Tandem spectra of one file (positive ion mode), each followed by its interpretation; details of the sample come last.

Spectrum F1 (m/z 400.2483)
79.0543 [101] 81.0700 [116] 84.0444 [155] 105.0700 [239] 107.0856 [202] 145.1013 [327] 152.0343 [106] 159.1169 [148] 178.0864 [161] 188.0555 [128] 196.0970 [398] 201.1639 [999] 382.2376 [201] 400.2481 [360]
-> [M+H]+ of Altersetin (C24H33NO4); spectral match. CC=CC=CC1C=CC2CC(C)CCC2C1(C)C(O)=C1C(=O)C(C(C)O)N=C1O The spectrum does not separate it from CC=CC=CC1C=CC2CC(C)CCC2C1(C)C(=O)c1c(O)[nH]c(C(C)O)c1O. It comes off at 7.3 min.
Fragment ions: 79.0543 = C6H7+; 81.0700 = C6H9+; 84.0444 = C4H6NO+; 105.0700 = C8H9+; 107.0856 = C8H11+; 145.1013 = C11H13+; 152.0343 = C7H6NO3+; 159.1169 = C12H15+; 178.0864 = C10H12NO2+; 196.0970 = C10H14NO3+; 201.1639 = C15H21+; 382.2376 = C24H32NO3+; 400.2481 = C24H34NO4+ precursor

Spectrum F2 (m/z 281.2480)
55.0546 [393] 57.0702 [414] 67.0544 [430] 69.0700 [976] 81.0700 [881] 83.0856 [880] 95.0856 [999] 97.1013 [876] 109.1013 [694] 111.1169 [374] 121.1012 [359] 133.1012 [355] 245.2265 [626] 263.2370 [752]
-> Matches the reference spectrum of FA 18:2: C18H32O2, ion [M+H]+. It comes off at 7.4 min.
Fragment ions: 57.0702 = C4H9+; 67.0544 = C5H7+; 69.0700 = C5H9+; 81.0700 = C6H9+; 83.0856 = C6H11+; 95.0856 = C7H11+; 97.1013 = C7H13+; 109.1013 = C8H13+; 111.1169 = C8H15+; 121.1012 = C9H13+; 133.1012 = C10H13+; 245.2265 = C18H29+; 263.2370 = C18H31O+

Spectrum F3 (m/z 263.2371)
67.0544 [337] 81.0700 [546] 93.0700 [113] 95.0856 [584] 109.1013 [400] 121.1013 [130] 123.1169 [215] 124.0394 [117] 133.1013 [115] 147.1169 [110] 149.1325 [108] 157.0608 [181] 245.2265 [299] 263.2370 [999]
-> The ion is C18H31O+. Possibly formed in the source. It comes off at 7.6 min.
Fragment ions: 67.0544 = C5H7+; 81.0700 = C6H9+; 93.0700 = C7H9+; 95.0856 = C7H11+; 109.1013 = C8H13+; 121.1013 = C9H13+; 123.1169 = C9H15+; 133.1013 = C10H13+; 147.1169 = C11H15+; 149.1325 = C11H17+; 245.2265 = C18H29+; 263.2370 = C18H31O+ precursor

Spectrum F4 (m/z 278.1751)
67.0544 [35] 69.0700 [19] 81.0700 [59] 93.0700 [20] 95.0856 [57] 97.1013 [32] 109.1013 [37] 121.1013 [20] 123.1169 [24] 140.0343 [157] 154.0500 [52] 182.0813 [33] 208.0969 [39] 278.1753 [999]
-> C16H24NO3+; most likely C16H23NO3 as [M+H]+. No structure assigned. It comes off at 7.3 min.
Ranked candidates for C16H23NO3 [M+H]+: Cordypyridone B, C=CC1(C)CC(C)CC(C)C1c1c(O)ccn(O)c1=O (0.18); CC1CC(C)C2c3c(ccn(O)c3=O)OC(C)C2(C)C1 (0.08); Asperpyridone A, COn1ccc2c(c1=O)C1C(C)CC(C)CC1C(C)O2 (0.04); Hypocrellutin A, CC1CC(C)C2c3c(ccn(O)c3=O)OC(C)(C1)C2C (0.04); Methyl pyridoxatin, C=CC1CC(C)CC(C)C1c1c(O)ccn(OC)c1=O (0.03); not listed (0.63)
Fragment ions: 67.0544 = C5H7+; 69.0700 = C5H9+; 81.0700 = C6H9+; 93.0700 = C7H9+; 95.0856 = C7H11+; 97.1013 = C7H13+; 109.1013 = C8H13+; 121.1013 = C9H13+; 123.1169 = C9H15+; 140.0343 = C6H6NO3+; 154.0500 = C7H8NO3+; 182.0813 = C9H12NO3+; 208.0969 = C11H14NO3+; 278.1753 = C16H24NO3+ precursor

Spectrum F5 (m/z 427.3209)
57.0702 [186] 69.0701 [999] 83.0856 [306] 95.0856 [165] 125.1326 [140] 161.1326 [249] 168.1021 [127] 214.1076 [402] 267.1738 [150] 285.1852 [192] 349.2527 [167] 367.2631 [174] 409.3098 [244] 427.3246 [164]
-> The ion is C28H43O3+. It comes off at 7.7 min.
Ranked candidates: 5,8-Epidioxyergosta-6,9(11),22-trien-3-ol, CC(C)C(C)C=CC(C)C1CCC2C34C=CC5(CC(O)CCC5(C)C3=CCC12C)OO4 as [M+H]+ (0.07); 3beta,5alpha,9alpha-trihydroxyergosta-7,22-dien-6-one, CC(C)C(C)C=CC(C)C1CCC2C3=CC(=O)C4(O)CC(O)CCC4(C)C3(O)CCC21C as [M+H-H2O]+ (0.04); not listed (0.89)
Fragment ions: 57.0702 = C4H9+; 69.0701 = C5H9+; 83.0856 = C6H11+; 95.0856 = C7H11+; 125.1326 = C9H17+; 161.1326 = C12H17+; 267.1738 = C19H23O+; 285.1852 = C19H25O2+; 349.2527 = C25H33O+; 367.2631 = C25H35O2+; 409.3098 = C28H41O2+; 427.3246 = C28H43O3+ precursor

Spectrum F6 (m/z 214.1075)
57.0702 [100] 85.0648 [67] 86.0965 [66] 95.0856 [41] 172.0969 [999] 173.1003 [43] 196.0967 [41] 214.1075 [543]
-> The ion is C10H16NO4+. It comes off at 7.2 min.
Fragment ions: 57.0702 = C4H9+; 85.0648 = C5H9O+; 86.0965 = C5H12N+; 95.0856 = C7H11+; 172.0969 = C8H14NO3+; 196.0967 = C10H14NO3+; 214.1075 = C10H16NO4+ precursor

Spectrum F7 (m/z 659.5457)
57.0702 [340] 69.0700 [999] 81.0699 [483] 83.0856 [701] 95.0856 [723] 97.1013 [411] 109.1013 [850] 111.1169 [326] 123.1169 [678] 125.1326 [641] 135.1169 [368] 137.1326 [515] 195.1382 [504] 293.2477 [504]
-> C38H75O8+ fits the precursor and fragments; [M+H]+ of C38H74O8. Structure not assigned. It comes off at 7.7 min.
Fragment ions: 57.0702 = C4H9+; 69.0700 = C5H9+; 81.0699 = C6H9+; 83.0856 = C6H11+; 95.0856 = C7H11+; 97.1013 = C7H13+; 109.1013 = C8H13+; 111.1169 = C8H15+; 123.1169 = C9H15+; 125.1326 = C9H17+; 135.1169 = C10H15+; 137.1326 = C10H17+; 195.1382 = C12H19O2+; 293.2477 = C19H33O2+

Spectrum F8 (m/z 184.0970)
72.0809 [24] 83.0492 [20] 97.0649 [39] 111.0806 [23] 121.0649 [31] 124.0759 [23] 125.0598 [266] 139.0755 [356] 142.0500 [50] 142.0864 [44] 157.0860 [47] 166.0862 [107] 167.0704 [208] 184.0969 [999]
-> C9H14NO3+; most likely C9H13NO3 as [M+H]+. No structure assigned. It comes off at 7.3 min.
Ranked candidates for C9H13NO3 [M+H]+: 3-Aipta, CC(=O)C1=C(O)C(C(C)C)NC1=O (0.15); not listed (0.85)
Fragment ions: 72.0809 = C4H10N+; 83.0492 = C5H7O+; 97.0649 = C6H9O+; 111.0806 = C7H11O+; 121.0649 = C8H9O+; 124.0759 = C7H10NO+; 125.0598 = C7H9O2+; 139.0755 = C8H11O2+; 142.0500 = C6H8NO3+; 142.0864 = C7H12NO2+; 157.0860 = C8H13O3+; 166.0862 = C9H12NO2+; 167.0704 = C9H11O3+; 184.0969 = C9H14NO3+ precursor

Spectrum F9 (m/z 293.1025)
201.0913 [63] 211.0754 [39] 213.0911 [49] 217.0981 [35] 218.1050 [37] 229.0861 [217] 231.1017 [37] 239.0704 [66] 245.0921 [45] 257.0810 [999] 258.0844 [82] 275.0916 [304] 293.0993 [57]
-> Level 3: C15H16O6 | [M+H]+ | Altenuene or isomer | c1(OC)cc(O)c2c(c1)C1=CC(O)C(O)CC1(C)OC2=O. It comes off at 7.4 min.
Fragment ions: 201.0913 = C13H13O2+; 211.0754 = C14H11O2+; 213.0911 = C14H13O2+; 229.0861 = C14H13O3+; 231.1017 = C14H15O3+; 239.0704 = C15H11O3+; 257.0810 = C15H13O4+; 275.0916 = C15H15O5+; 293.0993 = C15H17O6+ precursor

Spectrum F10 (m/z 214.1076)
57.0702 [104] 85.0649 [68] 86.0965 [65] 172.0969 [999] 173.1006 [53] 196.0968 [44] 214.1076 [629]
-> The ion is C10H16NO4+. It comes off at 7.4 min.
Fragment ions: 57.0702 = C4H9+; 85.0649 = C5H9O+; 86.0965 = C5H12N+; 172.0969 = C8H14NO3+; 196.0968 = C10H14NO3+; 214.1076 = C10H16NO4+ precursor

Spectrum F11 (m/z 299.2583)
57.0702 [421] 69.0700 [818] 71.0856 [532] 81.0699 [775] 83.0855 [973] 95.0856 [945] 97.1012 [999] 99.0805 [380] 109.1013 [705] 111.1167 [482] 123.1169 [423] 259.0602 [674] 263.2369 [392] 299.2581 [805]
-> The ion is C18H35O3+. It comes off at 7.2 min.
Fragment ions: 57.0702 = C4H9+; 69.0700 = C5H9+; 71.0856 = C5H11+; 81.0699 = C6H9+; 83.0855 = C6H11+; 95.0856 = C7H11+; 97.1012 = C7H13+; 99.0805 = C6H11O+; 109.1013 = C8H13+; 111.1167 = C8H15+; 123.1169 = C9H15+; 263.2369 = C18H31O+; 299.2581 = C18H35O3+ precursor

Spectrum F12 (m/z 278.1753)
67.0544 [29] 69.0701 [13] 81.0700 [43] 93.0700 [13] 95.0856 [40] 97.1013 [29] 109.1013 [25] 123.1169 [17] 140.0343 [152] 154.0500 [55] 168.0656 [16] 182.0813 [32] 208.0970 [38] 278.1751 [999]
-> C16H24NO3+; most likely C16H23NO3 as [M+H]+. No structure assigned. It comes off at 7.7 min.
Ranked candidates for C16H23NO3 [M+H]+: Cordypyridone B, C=CC1(C)CC(C)CC(C)C1c1c(O)ccn(O)c1=O (0.33); CC1CC(C)C2c3c(ccn(O)c3=O)OC(C)C2(C)C1 (0.16); C=CCC1CC(C)CC(C)C1c1c(O)ccn(O)c1=O (0.12); Hypocrellutin A, CC1CC(C)C2c3c(ccn(O)c3=O)OC(C)(C1)C2C (0.10); not listed (0.29)
Fragment ions: 67.0544 = C5H7+; 69.0701 = C5H9+; 81.0700 = C6H9+; 93.0700 = C7H9+; 95.0856 = C7H11+; 97.1013 = C7H13+; 109.1013 = C8H13+; 123.1169 = C9H15+; 140.0343 = C6H6NO3+; 154.0500 = C7H8NO3+; 168.0656 = C8H10NO3+; 182.0813 = C9H12NO3+; 208.0970 = C11H14NO3+; 278.1751 = C16H24NO3+ precursor

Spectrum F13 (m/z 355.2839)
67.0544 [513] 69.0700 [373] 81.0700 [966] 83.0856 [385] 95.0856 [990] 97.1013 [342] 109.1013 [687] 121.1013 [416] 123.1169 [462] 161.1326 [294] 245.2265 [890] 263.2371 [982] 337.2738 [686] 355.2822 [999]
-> C21H38O4, seen as [M+H]+: MG 18:2. It comes off at 7.5 min.
Fragment ions: 81.0700 = C6H9+; 83.0856 = C6H11+; 95.0856 = C7H11+; 97.1013 = C7H13+; 109.1013 = C8H13+; 121.1013 = C9H13+; 123.1169 = C9H15+; 161.1326 = C12H17+; 245.2265 = C18H29+; 263.2371 = C18H31O+; 337.2738 = C21H37O3+; 355.2822 = C21H39O4+ precursor

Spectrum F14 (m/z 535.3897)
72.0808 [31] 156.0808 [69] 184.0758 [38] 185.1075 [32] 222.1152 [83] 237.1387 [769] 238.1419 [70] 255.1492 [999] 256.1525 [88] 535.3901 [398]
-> No annotation. It comes off at 7.4 min.

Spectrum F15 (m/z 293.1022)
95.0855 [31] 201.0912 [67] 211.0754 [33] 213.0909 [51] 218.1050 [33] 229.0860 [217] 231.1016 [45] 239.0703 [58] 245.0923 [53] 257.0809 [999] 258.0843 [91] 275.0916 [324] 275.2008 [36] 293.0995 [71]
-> C15H16O6, [M+H]+: Altenuene or an isomer (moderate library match). COc1cc(O)c2c(c1)C1=CC(O)C(O)CC1(C)OC2=O. It comes off at 7.2 min.
Fragment ions: 201.0912 = C13H13O2+; 211.0754 = C14H11O2+; 213.0909 = C14H13O2+; 229.0860 = C14H13O3+; 231.1016 = C14H15O3+; 239.0703 = C15H11O3+; 257.0809 = C15H13O4+; 275.0916 = C15H15O5+; 293.0995 = C15H17O6+ precursor

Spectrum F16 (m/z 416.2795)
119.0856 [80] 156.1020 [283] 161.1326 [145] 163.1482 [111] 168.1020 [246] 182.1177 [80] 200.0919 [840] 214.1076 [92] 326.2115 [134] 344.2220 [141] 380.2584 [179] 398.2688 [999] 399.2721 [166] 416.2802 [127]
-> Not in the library, but it fragments like a known compound (CCC(C)c1c(O)c(C(=O)C2C3C(C)CC(C)CC3C=CC2C2(C)OC2C)c(O)n1C) offset by -14.0157 = -CH2. Likely C25H37NO4, observed as [M+H]+. Likely change: one CH2 fewer (demethylated form or lower homolog). Treat the relationship as a lead only. It comes off at 7.2 min.
Fragment ions: 119.0856 = C9H11+; 156.1020 = C8H14NO2+; 161.1326 = C12H17+; 163.1482 = C12H19+; 168.1020 = C9H14NO2+; 182.1177 = C10H16NO2+; 200.0919 = C9H14NO4+; 214.1076 = C10H16NO4+; 326.2115 = C21H28NO2+; 344.2220 = C21H30NO3+; 380.2584 = C25H34NO2+; 398.2688 = C25H36NO3+; 416.2802 = C25H38NO4+ precursor

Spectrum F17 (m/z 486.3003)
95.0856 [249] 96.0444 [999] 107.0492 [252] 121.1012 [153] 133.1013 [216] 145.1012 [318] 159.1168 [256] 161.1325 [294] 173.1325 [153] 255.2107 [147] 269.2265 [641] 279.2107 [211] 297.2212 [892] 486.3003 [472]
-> The ion is C32H40NO3+. This ion alone may not settle the call. It comes off at 7.5 min.
Fragment ions: 95.0856 = C7H11+; 96.0444 = C5H6NO+; 107.0492 = C7H7O+; 121.1012 = C9H13+; 133.1013 = C10H13+; 145.1012 = C11H13+; 159.1168 = C12H15+; 161.1325 = C12H17+; 173.1325 = C13H17+; 255.2107 = C19H27+; 269.2265 = C20H29+; 279.2107 = C21H27+; 297.2212 = C21H29O+; 486.3003 = C32H40NO3+ precursor

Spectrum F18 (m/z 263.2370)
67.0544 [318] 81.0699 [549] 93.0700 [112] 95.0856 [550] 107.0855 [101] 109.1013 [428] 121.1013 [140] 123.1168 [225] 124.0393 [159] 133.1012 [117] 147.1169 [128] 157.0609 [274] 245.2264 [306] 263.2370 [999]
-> The ion is C18H31O+. Class: Fatty Acyls. Possibly formed in the source. It comes off at 7.5 min.
Fragment ions: 67.0544 = C5H7+; 81.0699 = C6H9+; 93.0700 = C7H9+; 95.0856 = C7H11+; 107.0855 = C8H11+; 109.1013 = C8H13+; 121.1013 = C9H13+; 123.1168 = C9H15+; 133.1012 = C10H13+; 147.1169 = C11H15+; 245.2264 = C18H29+; 263.2370 = C18H31O+ precursor

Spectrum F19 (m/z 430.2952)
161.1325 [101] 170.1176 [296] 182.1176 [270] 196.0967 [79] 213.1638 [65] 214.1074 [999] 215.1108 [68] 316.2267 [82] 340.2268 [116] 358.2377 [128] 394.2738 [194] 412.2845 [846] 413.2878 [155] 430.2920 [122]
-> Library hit: Cn1c(O)c(C(=O)C2C3C(C)CC(C)CC3C=CC2C2(C)OC2C)c(O)c1C(C)CC; C26H39NO4; [M+H]+. Regioisomers cannot be ruled out by MS2. It comes off at 7.3 min.
Fragment ions: 161.1325 = C12H17+; 170.1176 = C9H16NO2+ (piece *c1c(O)c(C(C)CC)n(C)c1O); 182.1176 = C10H16NO2+; 196.0967 = C10H14NO3+ (piece *C(=O)c1c(O)c(C(C)CC)n(C)c1O); 213.1638 = C16H21+; 214.1074 = C10H16NO4+; 316.2267 = C20H30NO2+; 340.2268 = C22H30NO2+; 358.2377 = C22H32NO3+ (piece *C1C=CC2CC(C)CC(C)C2C1C(=O)c1c(O)c(C(C)CC)n(C)c1O); 394.2738 = C26H36NO2+; 412.2845 = C26H38NO3+; 430.2920 = C26H40NO4+ precursor

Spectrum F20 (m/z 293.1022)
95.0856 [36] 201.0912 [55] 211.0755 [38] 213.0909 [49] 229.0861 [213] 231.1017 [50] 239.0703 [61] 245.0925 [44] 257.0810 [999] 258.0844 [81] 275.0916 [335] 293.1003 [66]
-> Formula C15H16O6, ion [M+H]+. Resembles Altenuene (COc1cc(O)c2c(c1)C1=CC(O)C(O)CC1(C)OC2=O) but not peak for peak; possibly an isomer. It comes off at 7.6 min.
Fragment ions: 201.0912 = C13H13O2+; 211.0755 = C14H11O2+; 213.0909 = C14H13O2+; 229.0861 = C14H13O3+; 231.1017 = C14H15O3+; 239.0703 = C15H11O3+; 257.0810 = C15H13O4+; 275.0916 = C15H15O5+; 293.1003 = C15H17O6+ precursor

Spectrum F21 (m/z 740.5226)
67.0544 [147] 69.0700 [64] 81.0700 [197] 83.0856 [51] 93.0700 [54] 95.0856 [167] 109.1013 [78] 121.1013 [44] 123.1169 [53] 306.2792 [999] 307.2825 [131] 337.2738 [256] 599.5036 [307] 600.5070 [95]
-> Lipid: PE 36:4 (C41H74NO8P, [M+H]+). It comes off at 7.8 min.
Fragment ions: 67.0544 = C5H7+; 69.0700 = C5H9+; 81.0700 = C6H9+; 83.0856 = C6H11+; 93.0700 = C7H9+; 95.0856 = C7H11+; 109.1013 = C8H13+; 121.1013 = C9H13+; 123.1169 = C9H15+; 306.2792 = C20H36NO+; 337.2738 = C21H37O3+; 599.5036 = C39H67O4+

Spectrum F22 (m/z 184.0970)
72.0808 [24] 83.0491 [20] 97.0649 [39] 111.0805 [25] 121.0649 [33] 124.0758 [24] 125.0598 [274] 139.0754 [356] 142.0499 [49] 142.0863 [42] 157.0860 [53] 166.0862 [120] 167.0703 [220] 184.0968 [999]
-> C9H14NO3+; most likely C9H13NO3 as [M+H]+. No structure assigned. It comes off at 7.6 min.
Ranked candidates for C9H13NO3 [M+H]+: 3-Aipta, CC(=O)C1=C(O)C(C(C)C)NC1=O (0.15); not listed (0.85)
Fragment ions: 72.0808 = C4H10N+; 83.0491 = C5H7O+; 97.0649 = C6H9O+; 111.0805 = C7H11O+; 121.0649 = C8H9O+; 124.0758 = C7H10NO+; 125.0598 = C7H9O2+; 139.0754 = C8H11O2+; 142.0499 = C6H8NO3+; 142.0863 = C7H12NO2+; 157.0860 = C8H13O3+; 166.0862 = C9H12NO2+; 167.0703 = C9H11O3+; 184.0968 = C9H14NO3+ precursor

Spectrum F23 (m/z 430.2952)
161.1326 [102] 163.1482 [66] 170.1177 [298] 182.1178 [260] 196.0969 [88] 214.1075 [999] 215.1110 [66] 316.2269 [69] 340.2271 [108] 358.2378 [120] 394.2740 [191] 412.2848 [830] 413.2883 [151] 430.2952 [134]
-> C26H39NO4, [M+H]+, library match (level 2). SMILES CCC(C)c1c(O)c(C(=O)C2C3C(C)CC(C)CC3C=CC2C2(C)OC2C)c(O)n1C. It comes off at 7.7 min.
Fragment ions: 161.1326 = C12H17+; 163.1482 = C12H19+; 170.1177 = C9H16NO2+ (piece *c1c(O)c(C(C)CC)n(C)c1O); 182.1178 = C10H16NO2+; 196.0969 = C10H14NO3+ (piece *C(=O)c1c(O)c(C(C)CC)n(C)c1O); 214.1075 = C10H16NO4+; 316.2269 = C20H30NO2+; 340.2271 = C22H30NO2+; 358.2378 = C22H32NO3+ (piece *C1C=CC2CC(C)CC(C)C2C1C(=O)c1c(O)c(C(C)CC)n(C)c1O); 394.2740 = C26H36NO2+; 412.2848 = C26H38NO3+; 430.2952 = C26H40NO4+ precursor

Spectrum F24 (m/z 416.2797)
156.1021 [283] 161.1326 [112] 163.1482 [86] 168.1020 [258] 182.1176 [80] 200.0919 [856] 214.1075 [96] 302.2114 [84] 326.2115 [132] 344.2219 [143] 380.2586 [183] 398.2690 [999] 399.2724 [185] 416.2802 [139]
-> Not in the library, but it fragments like a known compound (CCC(C)c1c(O)c(C(=O)C2C3C(C)CC(C)CC3C=CC2C2(C)OC2C)c(O)n1C) offset by -14.0157 = -CH2. Formula C25H37NO4, [M+H]+. Reads as one CH2 fewer (demethylated form or lower homolog). The link is tentative. It comes off at 7.3 min.
Fragment ions: 156.1021 = C8H14NO2+; 161.1326 = C12H17+; 163.1482 = C12H19+; 168.1020 = C9H14NO2+; 182.1176 = C10H16NO2+; 200.0919 = C9H14NO4+; 214.1075 = C10H16NO4+; 302.2114 = C19H28NO2+; 326.2115 = C21H28NO2+; 344.2219 = C21H30NO3+; 380.2586 = C25H34NO2+; 398.2690 = C25H36NO3+; 416.2802 = C25H38NO4+ precursor

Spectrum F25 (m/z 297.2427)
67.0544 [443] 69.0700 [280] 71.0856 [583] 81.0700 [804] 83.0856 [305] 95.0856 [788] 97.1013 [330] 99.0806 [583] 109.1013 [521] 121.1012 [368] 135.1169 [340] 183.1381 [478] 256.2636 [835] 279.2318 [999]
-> The ion is C18H33O3+. It comes off at 7.3 min.
Fragment ions: 67.0544 = C5H7+; 69.0700 = C5H9+; 71.0856 = C5H11+; 81.0700 = C6H9+; 83.0856 = C6H11+; 95.0856 = C7H11+; 97.1013 = C7H13+; 99.0806 = C6H11O+; 109.1013 = C8H13+; 121.1012 = C9H13+; 135.1169 = C10H15+; 183.1381 = C11H19O2+; 279.2318 = C18H31O2+

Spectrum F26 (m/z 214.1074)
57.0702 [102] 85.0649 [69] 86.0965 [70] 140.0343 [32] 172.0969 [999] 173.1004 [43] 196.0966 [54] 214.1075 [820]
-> The ion is C10H16NO4+. It comes off at 7.6 min.
Fragment ions: 57.0702 = C4H9+; 85.0649 = C5H9O+; 86.0965 = C5H12N+; 172.0969 = C8H14NO3+; 196.0966 = C10H14NO3+; 214.1075 = C10H16NO4+ precursor

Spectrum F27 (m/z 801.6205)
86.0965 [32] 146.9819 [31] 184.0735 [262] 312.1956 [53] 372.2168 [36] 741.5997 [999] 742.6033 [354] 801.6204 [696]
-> Not annotated. It comes off at 7.7 min.

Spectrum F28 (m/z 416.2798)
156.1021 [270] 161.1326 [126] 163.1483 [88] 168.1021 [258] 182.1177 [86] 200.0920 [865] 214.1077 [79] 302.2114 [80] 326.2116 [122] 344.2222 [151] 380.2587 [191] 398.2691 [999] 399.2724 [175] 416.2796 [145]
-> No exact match. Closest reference: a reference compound, CCC(C)c1c(O)c(C(=O)C2C3C(C)CC(C)CC3C=CC2C2(C)OC2C)c(O)n1C ([M+H]+ 430.2952), shifted by -14.0157 (-CH2). Likely C25H37NO4, observed as [M+H]+. Reads as one CH2 fewer (demethylated form or lower homolog). It comes off at 7.7 min.
Fragment ions: 156.1021 = C8H14NO2+; 161.1326 = C12H17+; 163.1483 = C12H19+; 168.1021 = C9H14NO2+; 182.1177 = C10H16NO2+; 200.0920 = C9H14NO4+; 214.1077 = C10H16NO4+; 302.2114 = C19H28NO2+; 326.2116 = C21H28NO2+; 344.2222 = C21H30NO3+; 380.2587 = C25H34NO2+; 398.2691 = C25H36NO3+; 416.2796 = C25H38NO4+ precursor

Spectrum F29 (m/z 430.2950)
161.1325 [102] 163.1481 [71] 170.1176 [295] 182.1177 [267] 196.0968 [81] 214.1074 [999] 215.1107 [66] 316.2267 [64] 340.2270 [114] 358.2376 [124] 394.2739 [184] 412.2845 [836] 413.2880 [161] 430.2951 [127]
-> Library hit: CCC(C)c1c(O)c(C(=O)C2C3C(C)CC(C)CC3C=CC2C2(C)OC2C)c(O)n1C; C26H39NO4; [M+H]+. It comes off at 7.5 min.
Fragment ions: 161.1325 = C12H17+; 163.1481 = C12H19+; 170.1176 = C9H16NO2+ (piece *c1c(O)c(C(C)CC)n(C)c1O); 182.1177 = C10H16NO2+; 196.0968 = C10H14NO3+ (piece *C(=O)c1c(O)c(C(C)CC)n(C)c1O); 214.1074 = C10H16NO4+; 316.2267 = C20H30NO2+; 340.2270 = C22H30NO2+; 358.2376 = C22H32NO3+ (piece *C1C=CC2CC(C)CC(C)C2C1C(=O)c1c(O)c(C(C)CC)n(C)c1O); 394.2739 = C26H36NO2+; 412.2845 = C26H38NO3+; 430.2951 = C26H40NO4+ precursor

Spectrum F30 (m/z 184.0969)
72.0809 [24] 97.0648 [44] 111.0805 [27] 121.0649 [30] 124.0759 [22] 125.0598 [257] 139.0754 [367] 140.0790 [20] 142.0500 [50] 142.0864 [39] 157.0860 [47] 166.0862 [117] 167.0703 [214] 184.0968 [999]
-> C9H14NO3+; most likely C9H13NO3 as [M+H]+. No structure assigned. It comes off at 7.5 min.
Ranked candidates for C9H13NO3 [M+H]+: 3-Aipta, CC(=O)C1=C(O)C(C(C)C)NC1=O (0.15); not listed (0.85)
Fragment ions: 72.0809 = C4H10N+; 97.0648 = C6H9O+; 111.0805 = C7H11O+; 121.0649 = C8H9O+; 124.0759 = C7H10NO+; 125.0598 = C7H9O2+; 139.0754 = C8H11O2+; 142.0500 = C6H8NO3+; 142.0864 = C7H12NO2+; 157.0860 = C8H13O3+; 166.0862 = C9H12NO2+; 167.0703 = C9H11O3+; 184.0968 = C9H14NO3+ precursor

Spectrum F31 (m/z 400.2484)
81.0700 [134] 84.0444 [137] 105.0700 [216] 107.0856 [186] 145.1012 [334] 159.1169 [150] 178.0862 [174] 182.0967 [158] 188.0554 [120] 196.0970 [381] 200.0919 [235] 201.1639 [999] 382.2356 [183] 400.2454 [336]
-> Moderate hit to Altersetin, CC=CC=CC1C=CC2CC(C)CCC2C1(C)C(O)=C1C(=O)C(C(C)O)N=C1O; C24H33NO4 as [M+H]+. The formula is firmer than the structure. The spectrum does not separate it from CC=CC=CC1C=CC2CC(C)CCC2C1(C)C(=O)c1c(O)[nH]c(C(C)O)c1O. It comes off at 7.6 min.
Fragment ions: 81.0700 = C6H9+; 84.0444 = C4H6NO+; 105.0700 = C8H9+; 107.0856 = C8H11+; 145.1012 = C11H13+; 159.1169 = C12H15+; 178.0862 = C10H12NO2+; 196.0970 = C10H14NO3+; 201.1639 = C15H21+; 400.2454 = C24H34NO4+ precursor

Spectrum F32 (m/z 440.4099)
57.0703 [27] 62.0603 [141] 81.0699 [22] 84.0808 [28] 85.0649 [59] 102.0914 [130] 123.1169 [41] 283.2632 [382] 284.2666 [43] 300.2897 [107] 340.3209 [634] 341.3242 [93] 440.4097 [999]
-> C27H54NO3+; most likely C27H53NO3 as [M+H]+. No structure assigned. It comes off at 7.3 min.
Ranked candidates for C27H53NO3 [M+H]+: CCCCCCCCCCCCCCCC(=O)OCCN1C(C)(C)CC(O)CC1(C)C (in silico) (0.20); not listed (0.80)
Fragment ions: 57.0703 = C4H9+; 62.0603 = C2H8NO+; 84.0808 = C5H10N+; 85.0649 = C5H9O+; 102.0914 = C5H12NO+; 123.1169 = C9H15+; 283.2632 = C18H35O2+; 300.2897 = C18H38NO2+; 340.3209 = C21H42NO2+; 440.4097 = C27H54NO3+ precursor

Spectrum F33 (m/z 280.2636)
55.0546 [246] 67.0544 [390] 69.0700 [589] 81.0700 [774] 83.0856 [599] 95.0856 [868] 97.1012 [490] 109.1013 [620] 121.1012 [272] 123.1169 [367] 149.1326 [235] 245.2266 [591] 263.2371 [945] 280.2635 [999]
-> The ion is C18H34NO+. It comes off at 7.4 min.
Fragment ions: 55.0546 = C4H7+; 67.0544 = C5H7+; 69.0700 = C5H9+; 81.0700 = C6H9+; 83.0856 = C6H11+; 95.0856 = C7H11+; 97.1012 = C7H13+; 109.1013 = C8H13+; 121.1012 = C9H13+; 123.1169 = C9H15+; 149.1326 = C11H17+; 245.2266 = C18H29+; 263.2371 = C18H31O+; 280.2635 = C18H34NO+ precursor

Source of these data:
Species named by the depositors: Alternaria
Instrument: Q Exactive
Material: fungal culture extract
Extract: ethyl acetate
Method: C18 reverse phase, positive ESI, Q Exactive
Time: 3 weeks
Study: Chemical and Genetic Fungal Diversity
